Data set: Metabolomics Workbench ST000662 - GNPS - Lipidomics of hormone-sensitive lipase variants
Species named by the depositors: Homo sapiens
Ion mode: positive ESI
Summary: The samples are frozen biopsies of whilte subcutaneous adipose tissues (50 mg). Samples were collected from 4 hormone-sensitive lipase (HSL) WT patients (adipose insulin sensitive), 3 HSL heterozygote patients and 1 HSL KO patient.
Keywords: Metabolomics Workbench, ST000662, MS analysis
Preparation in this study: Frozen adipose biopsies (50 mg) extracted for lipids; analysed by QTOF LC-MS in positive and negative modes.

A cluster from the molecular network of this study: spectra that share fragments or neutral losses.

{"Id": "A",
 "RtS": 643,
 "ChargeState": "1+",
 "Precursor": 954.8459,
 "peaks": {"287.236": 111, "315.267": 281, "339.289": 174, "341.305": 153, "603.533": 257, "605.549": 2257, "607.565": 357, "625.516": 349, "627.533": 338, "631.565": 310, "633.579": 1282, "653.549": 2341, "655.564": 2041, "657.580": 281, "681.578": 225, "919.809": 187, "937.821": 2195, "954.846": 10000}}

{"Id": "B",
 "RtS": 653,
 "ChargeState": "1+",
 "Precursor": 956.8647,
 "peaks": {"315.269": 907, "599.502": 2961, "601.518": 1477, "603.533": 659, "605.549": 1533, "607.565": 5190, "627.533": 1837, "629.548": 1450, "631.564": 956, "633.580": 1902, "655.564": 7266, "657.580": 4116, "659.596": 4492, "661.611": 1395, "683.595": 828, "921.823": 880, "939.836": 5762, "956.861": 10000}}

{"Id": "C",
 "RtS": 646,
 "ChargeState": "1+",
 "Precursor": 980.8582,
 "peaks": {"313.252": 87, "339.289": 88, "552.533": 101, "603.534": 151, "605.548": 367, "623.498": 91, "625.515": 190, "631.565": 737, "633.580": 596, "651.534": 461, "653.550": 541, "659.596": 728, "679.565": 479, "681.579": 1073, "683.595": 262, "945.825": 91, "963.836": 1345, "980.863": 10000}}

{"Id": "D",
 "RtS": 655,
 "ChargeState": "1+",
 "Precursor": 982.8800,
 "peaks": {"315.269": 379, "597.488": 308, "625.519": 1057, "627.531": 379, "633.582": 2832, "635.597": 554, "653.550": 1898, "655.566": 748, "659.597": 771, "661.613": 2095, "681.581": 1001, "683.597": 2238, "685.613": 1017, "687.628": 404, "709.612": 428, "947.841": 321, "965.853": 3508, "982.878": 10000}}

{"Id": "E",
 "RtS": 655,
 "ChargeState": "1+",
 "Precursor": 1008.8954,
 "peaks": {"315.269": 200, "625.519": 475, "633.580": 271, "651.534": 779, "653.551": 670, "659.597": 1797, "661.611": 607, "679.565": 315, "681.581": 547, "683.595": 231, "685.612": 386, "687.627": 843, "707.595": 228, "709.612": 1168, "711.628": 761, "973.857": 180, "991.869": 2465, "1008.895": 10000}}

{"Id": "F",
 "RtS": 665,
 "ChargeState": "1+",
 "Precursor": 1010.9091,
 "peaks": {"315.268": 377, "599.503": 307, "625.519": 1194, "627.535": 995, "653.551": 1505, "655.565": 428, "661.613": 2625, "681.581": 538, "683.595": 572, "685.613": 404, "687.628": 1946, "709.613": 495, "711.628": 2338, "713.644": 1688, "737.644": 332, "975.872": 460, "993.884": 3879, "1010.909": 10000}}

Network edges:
D vs B: delta m/z 26.015, +C2H2
C vs B: delta m/z 23.993, +C2
B vs A: delta m/z 2.019, +H2
F vs B: delta m/z 54.044, +C4H6
E vs D: delta m/z 26.015, +C2H2

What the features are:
B: Fragment formulas: 939.836 C61H111O6+, 655.564 C43H75O4+. [M+NH4]+ of TG 58:4, C61H110O6 (rule-based lipid annotation).
D: Lipid: TG 60:5 (C63H112O6, [M+NH4]+). Only the total of carbons and double bonds is known.
C: C63H114NO6+; most likely C63H110O6 as [M+NH4]+. No structure assigned. Class: Glycerolipids. Confidence 0.99.
A: triacylglycerol; TG 58:5; C61H108O6; [M+NH4]+. Only the total of carbons and double bonds is known.
F: Assigned ions: 993.884 C65H117O6+, 661.613 C43H81O4+. [M+NH4]+ of TG 62:5, C65H116O6 (rule-based lipid annotation). Only the total of carbons and double bonds is known.
E: Assigned ions: 991.869 C65H115O6+, 709.612 C47H81O4+, 659.597 C43H79O4+. triacylglycerol; TG 62:6; C65H114O6; [M+NH4]+.
